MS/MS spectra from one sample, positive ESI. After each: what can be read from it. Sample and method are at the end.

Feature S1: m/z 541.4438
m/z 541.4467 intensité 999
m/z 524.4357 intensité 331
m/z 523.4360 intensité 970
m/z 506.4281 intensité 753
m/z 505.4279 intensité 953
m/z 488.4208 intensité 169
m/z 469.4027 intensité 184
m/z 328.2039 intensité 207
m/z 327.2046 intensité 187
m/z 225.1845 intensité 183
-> Ion C32H61O6+, likely [M+H]+ of C32H60O6; structure open. Retention time: 2.1 min.
Assigned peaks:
  541.4467 = precursor
  523.4360 = C32H59O5+ loss of H2O
  505.4279 = C32H57O4+ loss of 2 H2O
  469.4027 = C32H53O2+ loss of H8O4
  225.1845 = C14H25O2+

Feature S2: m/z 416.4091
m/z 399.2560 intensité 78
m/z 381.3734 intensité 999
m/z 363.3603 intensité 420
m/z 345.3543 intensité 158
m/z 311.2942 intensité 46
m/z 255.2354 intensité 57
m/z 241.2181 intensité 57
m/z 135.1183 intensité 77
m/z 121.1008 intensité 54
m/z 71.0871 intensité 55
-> Ion C25H54NO3+, likely [M+NH4]+ of C25H50O3; structure open. Likely class: Fatty Acyls. Retention time: 3.3 min.
Possible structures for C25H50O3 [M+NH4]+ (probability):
  17-hydroxypentacosanoic acid, CCCCCCCCC(O)CCCCCCCCCCCCCCCC(=O)O 0.07
  13-hydroxypentacosanoic acid, CCCCCCCCCCCCC(O)CCCCCCCCCCCC(=O)O (in silico) 0.07
  16-hydroxypentacosanoic acid, CCCCCCCCCC(O)CCCCCCCCCCCCCCC(=O)O 0.06
  18-hydroxypentacosanoic acid, CCCCCCCC(O)CCCCCCCCCCCCCCCCC(=O)O 0.05
  15-Hydroxy-pentacosanoic acid, CCCCCCCCCCC(O)CCCCCCCCCCCCCC(=O)O 0.05
  not listed 0.70
Assigned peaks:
  381.3734 = C25H49O2+ loss of H2O + NH3
  363.3603 = C25H47O+ loss of 2 H2O + NH3
  345.3543 = C25H45+ loss of H9NO3
  135.1183 = C10H15+
  121.1008 = C9H13+

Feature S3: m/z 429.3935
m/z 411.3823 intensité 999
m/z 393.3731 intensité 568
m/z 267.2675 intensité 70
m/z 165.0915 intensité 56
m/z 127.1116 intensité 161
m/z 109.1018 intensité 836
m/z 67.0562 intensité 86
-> Ion C26H53O4+, likely [M+H]+ of C26H52O4; structure open. Retention time: 4.7 min.
Assigned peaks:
  411.3823 = C26H51O3+ loss of H2O
  393.3731 = C26H49O2+ loss of 2 H2O
  267.2675 = C18H35O+ loss of C8H18O3
  127.1116 = C8H15O+
  109.1018 = C8H13+

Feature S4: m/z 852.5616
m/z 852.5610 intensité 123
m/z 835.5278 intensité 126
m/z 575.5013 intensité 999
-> Ion C43H83NO13P+, likely [M+NH4]+ of C43H79O13P; structure open. Likely class: Glycerophospholipids. Retention time: 5.3 min.
Assigned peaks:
  852.5610 = precursor
  835.5278 = C43H80O13P+ loss of NH3
  575.5013 = C37H67O4+

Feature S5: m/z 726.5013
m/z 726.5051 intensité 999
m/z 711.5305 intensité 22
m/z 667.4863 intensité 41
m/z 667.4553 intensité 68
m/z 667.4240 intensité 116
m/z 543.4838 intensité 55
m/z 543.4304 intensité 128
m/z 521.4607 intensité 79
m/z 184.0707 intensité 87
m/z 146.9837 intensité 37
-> Lipid PC 30:1 (C38H74NO8P, [M+Na]+); chains and positions are not fixed. Retention time: 5.6 min.
Assigned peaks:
  726.5051 = precursor
  146.9837 = C4H4O4P+

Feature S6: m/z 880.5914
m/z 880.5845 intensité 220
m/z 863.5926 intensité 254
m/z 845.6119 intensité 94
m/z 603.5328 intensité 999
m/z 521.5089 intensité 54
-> The ion is C45H87NO13P+. Likely class: Glycerophospholipids. Retention time: 5.9 min.
Assigned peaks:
  880.5845 = precursor
  603.5328 = C39H71O4+

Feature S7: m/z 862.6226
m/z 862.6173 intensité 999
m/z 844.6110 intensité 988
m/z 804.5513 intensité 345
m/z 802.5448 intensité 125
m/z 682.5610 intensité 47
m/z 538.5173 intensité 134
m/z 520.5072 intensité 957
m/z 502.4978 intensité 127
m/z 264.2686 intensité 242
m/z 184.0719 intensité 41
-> Level 4: C46H87NO13 | [M+H]+. Retention time: 6.0 min.
Assigned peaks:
  862.6173 = precursor
  844.6110 = C46H86NO12+ loss of H2O
  804.5513 = C42H78NO13+ loss of C4H10
  682.5610 = C40H76NO7+ loss of C6H12O6
  538.5173 = C34H68NO3+
  520.5072 = C34H66NO2+
  502.4978 = C34H64NO+
  264.2686 = C18H34N+

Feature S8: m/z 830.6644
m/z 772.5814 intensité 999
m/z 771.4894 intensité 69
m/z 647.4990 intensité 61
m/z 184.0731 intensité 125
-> Lipid PC 39:1 (C47H92NO8P, [M+H]+); chains and positions are not fixed. Retention time: 6.7 min.
Assigned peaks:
  772.5814 = C43H83NO8P+ loss of C4H10
  647.4990 = C36H72O7P+ loss of C11H21NO
  184.0731 = C5H15NO4P+

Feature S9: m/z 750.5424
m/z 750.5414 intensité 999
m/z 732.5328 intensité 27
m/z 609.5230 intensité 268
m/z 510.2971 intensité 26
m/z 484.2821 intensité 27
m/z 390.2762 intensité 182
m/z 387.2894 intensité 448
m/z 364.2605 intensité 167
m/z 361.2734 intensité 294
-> Ion C43H77NO7P+, likely [M+H]+ of C43H76NO7P; structure open. Retention time: 6.8 min.
Assigned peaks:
  750.5414 = precursor
  732.5328 = C43H75NO6P+ loss of H2O
  510.2971 = C27H45NO6P+
  484.2821 = C25H43NO6P+
  390.2762 = C20H41NO4P+
  387.2894 = C25H39O3+
  364.2605 = C18H39NO4P+
  361.2734 = C23H37O3+

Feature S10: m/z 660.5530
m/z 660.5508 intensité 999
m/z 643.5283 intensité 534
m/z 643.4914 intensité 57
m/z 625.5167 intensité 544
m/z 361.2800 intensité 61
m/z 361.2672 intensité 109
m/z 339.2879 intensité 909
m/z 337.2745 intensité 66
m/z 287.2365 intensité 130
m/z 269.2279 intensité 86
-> C41H70O5, [M+NH4]+: DG 18:1_20:4 or an isomer (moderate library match). Retention time: 7.8 min.
Assigned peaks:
  660.5508 = precursor
  625.5167 = C41H69O4+ loss of H2O + NH3
  339.2879 = C21H39O3+
  337.2745 = C21H37O3+
  269.2279 = C20H29+

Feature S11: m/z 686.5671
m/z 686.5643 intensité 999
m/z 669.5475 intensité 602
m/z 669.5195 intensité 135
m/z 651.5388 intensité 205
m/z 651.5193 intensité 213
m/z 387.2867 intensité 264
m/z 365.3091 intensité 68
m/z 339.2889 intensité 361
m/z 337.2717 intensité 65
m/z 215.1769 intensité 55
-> Level 4: C43H76NO5+. Retention time: 7.8 min.
Assigned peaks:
  669.5475 = C43H73O5+ loss of NH3
  651.5388 = C43H71O4+ loss of H2O + NH3
  387.2867 = C25H39O3+
  339.2889 = C21H39O3+
  337.2717 = C21H37O3+

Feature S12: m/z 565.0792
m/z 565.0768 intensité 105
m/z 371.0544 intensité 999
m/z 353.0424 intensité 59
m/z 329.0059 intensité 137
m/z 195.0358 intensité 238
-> No annotation. Retention time: 8.5 min.

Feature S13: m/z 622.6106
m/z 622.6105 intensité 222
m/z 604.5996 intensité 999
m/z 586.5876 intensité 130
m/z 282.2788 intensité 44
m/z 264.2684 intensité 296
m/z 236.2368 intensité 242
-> Ion C40H80NO3+, likely [M+H]+ of C40H79NO3; structure open. Likely class: Sphingolipids. Retention time: 8.6 min.
Assigned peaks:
  622.6105 = precursor
  604.5996 = C40H78NO2+ loss of H2O
  282.2788 = C18H36NO+
  264.2684 = C18H34N+
  236.2368 = C16H30N+

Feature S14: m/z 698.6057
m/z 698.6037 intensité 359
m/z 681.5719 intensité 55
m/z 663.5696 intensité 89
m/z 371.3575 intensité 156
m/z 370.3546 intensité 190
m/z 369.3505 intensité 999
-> Ion C45H80NO4+, likely [M+NH4]+ of C45H76O4; structure open. Retention time: 8.8 min.
Assigned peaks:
  698.6037 = precursor
  663.5696 = C45H75O3+ loss of H2O + NH3
  369.3505 = C27H45+

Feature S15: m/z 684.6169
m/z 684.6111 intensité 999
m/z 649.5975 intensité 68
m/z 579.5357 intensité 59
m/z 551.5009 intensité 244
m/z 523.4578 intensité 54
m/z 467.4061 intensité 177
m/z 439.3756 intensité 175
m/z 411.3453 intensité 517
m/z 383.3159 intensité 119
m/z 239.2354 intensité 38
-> Ion C41H82NO6+, likely [M+NH4]+ of C41H78O6; structure open. Likely class: Glycerolipids. Retention time: 9.2 min.
Assigned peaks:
  684.6111 = precursor
  579.5357 = C37H71O4+ loss of C4H11NO2
  551.5009 = C35H67O4+ loss of C6H15NO2
  439.3756 = C27H51O4+
  411.3453 = C25H47O4+
  383.3159 = C23H43O4+
  239.2354 = C16H31O+

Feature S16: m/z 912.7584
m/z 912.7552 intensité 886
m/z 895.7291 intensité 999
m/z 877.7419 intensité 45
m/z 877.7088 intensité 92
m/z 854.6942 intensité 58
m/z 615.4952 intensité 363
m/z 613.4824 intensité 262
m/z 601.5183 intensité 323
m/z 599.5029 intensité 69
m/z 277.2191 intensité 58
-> The ion is best explained as C57H102NO7+. Retention time: 9.3 min.
Assigned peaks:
  854.6942 = C53H92NO7+ loss of C4H10
  615.4952 = C39H67O5+
  613.4824 = C39H65O5+
  601.5183 = C39H69O4+
  599.5029 = C39H67O4+

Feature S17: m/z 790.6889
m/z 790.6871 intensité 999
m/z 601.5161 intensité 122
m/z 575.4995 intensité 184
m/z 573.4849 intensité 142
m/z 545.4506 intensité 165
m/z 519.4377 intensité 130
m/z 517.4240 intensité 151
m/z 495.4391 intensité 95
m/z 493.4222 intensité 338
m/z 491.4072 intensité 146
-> The ion is C49H92NO6+. Retention time: 9.7 min.
Assigned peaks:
  790.6871 = precursor
  601.5161 = C39H69O4+ loss of C10H23NO2
  575.4995 = C37H67O4+
  573.4849 = C37H65O4+
  519.4377 = C33H59O4+
  517.4240 = C33H57O4+
  495.4391 = C31H59O4+
  493.4222 = C31H57O4+
  491.4072 = C31H55O4+

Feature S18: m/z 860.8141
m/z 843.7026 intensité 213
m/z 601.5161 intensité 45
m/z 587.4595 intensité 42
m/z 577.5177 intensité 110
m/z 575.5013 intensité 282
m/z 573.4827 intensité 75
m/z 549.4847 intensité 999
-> No annotation. Retention time: 9.7 min.

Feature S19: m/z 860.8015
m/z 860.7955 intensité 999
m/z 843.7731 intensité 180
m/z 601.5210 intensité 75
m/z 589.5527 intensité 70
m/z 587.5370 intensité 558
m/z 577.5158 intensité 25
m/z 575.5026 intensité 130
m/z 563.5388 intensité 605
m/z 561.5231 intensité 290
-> Level 4: C55H106NO5+. Retention time: 10.8 min.
Assigned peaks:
  589.5527 = C39H73O3+
  587.5370 = C39H71O3+
  577.5158 = C37H69O4+
  575.5026 = C37H67O4+
  563.5388 = C37H71O3+
  561.5231 = C37H69O3+

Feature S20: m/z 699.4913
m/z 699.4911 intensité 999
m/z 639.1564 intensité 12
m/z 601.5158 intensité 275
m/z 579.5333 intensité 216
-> Ion C37H73NaO8P+, likely [M+Na]+ of C37H73O8P; structure open. Retention time: 11.5 min.
Assigned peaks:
  699.4911 = precursor
  601.5158 = C37H70NaO4+ loss of H3PO4
  579.5333 = C35H72NaO4+ loss of C2HO4P

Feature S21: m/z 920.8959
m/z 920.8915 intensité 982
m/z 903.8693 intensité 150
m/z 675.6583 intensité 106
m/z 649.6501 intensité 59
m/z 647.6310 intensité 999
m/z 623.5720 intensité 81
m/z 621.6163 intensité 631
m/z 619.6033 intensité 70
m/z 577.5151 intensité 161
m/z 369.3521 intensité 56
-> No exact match. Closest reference: TG O-58:2 ([M+NH4]+ 946.9161), shifted by -26.0157 (-C2H2). Likely C59H114O5, observed as [M+NH4]+. Reads as C2H2 fewer. The formula is firmer than the structure. Retention time: 11.8 min.
Assigned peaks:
  920.8915 = precursor
  647.6310 = C43H83O3+
  619.6033 = C41H79O3+

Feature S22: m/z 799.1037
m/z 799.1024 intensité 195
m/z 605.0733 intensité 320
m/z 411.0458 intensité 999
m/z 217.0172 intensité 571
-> Unassigned. Retention time: 12.6 min.

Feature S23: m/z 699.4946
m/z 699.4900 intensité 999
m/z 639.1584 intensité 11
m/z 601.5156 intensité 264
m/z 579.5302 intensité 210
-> Ion C37H73NaO8P+, likely [M+Na]+ of C37H73O8P; structure open. Retention time: 13.7 min.
Assigned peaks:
  699.4900 = precursor
  601.5156 = C37H70NaO4+ loss of H3PO4
  579.5302 = C35H72NaO4+ loss of C2HO4P

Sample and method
Species: Homo sapiens
Clinical group: bipolar disorder (type I)
Material: fasted plasma
Method: positive mode QTOF
Dataset: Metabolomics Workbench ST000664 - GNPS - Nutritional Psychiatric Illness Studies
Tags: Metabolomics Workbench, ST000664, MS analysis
